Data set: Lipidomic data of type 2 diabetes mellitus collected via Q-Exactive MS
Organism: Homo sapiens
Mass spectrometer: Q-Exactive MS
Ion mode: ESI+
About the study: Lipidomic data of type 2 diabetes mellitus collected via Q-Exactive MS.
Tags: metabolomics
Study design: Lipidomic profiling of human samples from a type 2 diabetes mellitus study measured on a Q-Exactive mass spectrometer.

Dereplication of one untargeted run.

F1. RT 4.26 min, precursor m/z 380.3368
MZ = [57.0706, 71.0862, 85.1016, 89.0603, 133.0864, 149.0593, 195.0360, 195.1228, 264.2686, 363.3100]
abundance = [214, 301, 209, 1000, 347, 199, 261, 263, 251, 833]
label = ["C4H9+", "C5H11+", "C6H13+", "", "", "", "", "C8H19O5+", "C18H34N+", ""]
Annotation: Composition C20H46NO5+; not identified further. Likely class: Organooxygen compounds. Confidence 0.99.

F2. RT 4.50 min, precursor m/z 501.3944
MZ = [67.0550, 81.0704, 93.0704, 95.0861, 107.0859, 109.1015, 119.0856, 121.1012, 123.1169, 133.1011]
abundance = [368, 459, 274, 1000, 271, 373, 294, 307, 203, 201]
label = ["C5H7+", "C6H9+", "C7H9+", "C7H11+", "C8H11+", "C8H13+", "C9H11+", "C9H13+", "C9H15+", "C10H13+"]
Annotation: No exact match. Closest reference: Panaxatriol, CC1(C)CCCC(C)(C2CCC3(C)C2C(O)CC2C4(C)CCC(O)C(C)(C)C4C(O)CC23C)O1 ([M+H-H2O]+ 459.3833), shifted by +42.0106 (+C2H2O). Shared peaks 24, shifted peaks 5. That gives C32H53O4+. The scaffold is a hypothesis.

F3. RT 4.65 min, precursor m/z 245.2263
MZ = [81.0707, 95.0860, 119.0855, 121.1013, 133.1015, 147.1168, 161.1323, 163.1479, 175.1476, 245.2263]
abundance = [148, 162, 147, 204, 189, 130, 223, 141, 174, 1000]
label = ["C6H9+", "C7H11+", "C9H11+", "C9H13+", "C10H13+", "C11H15+", "C12H17+", "C12H19+", "", "precursor"]
Annotation: Composition C18H29+; not identified further. Confidence 1.00.
Structure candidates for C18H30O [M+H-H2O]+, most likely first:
octadeca-7,9,12,15-tetraen-6-ol, CCC=CCC=CCC=CC=CC(O)CCCCC, p=0.44
octadeca-3,6,10,12-tetraen-9-ol, CCC=CCC=CCC(O)C=CC=CCCCCC, p=0.06
octadeca-4,6,9,12-tetraen-3-ol, CCCCCC=CCC=CCC=CC=CC(O)CC, p=0.04
none of these, p=0.46

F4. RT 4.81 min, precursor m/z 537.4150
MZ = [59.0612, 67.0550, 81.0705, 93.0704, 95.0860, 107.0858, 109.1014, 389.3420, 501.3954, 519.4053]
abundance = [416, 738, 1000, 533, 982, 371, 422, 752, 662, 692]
label = ["", "C5H7+", "C6H9+", "C7H9+", "C7H11+", "C8H11+", "C8H13+", "C26H45O2+", "C32H53O4+", "C32H55O5+"]
Annotation: Formula C32H56O6 ([M+H]+), rings plus double bonds: 5. No structure assigned.

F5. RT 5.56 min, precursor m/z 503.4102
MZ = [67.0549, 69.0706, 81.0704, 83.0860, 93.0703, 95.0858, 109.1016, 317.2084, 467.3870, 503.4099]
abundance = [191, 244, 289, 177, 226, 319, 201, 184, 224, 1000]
label = ["C5H7+", "C5H9+", "C6H9+", "C6H11+", "C7H9+", "C7H11+", "C8H13+", "", "", "precursor"]
Annotation: Composition C32H55O4+; not identified further. Confidence 0.95.
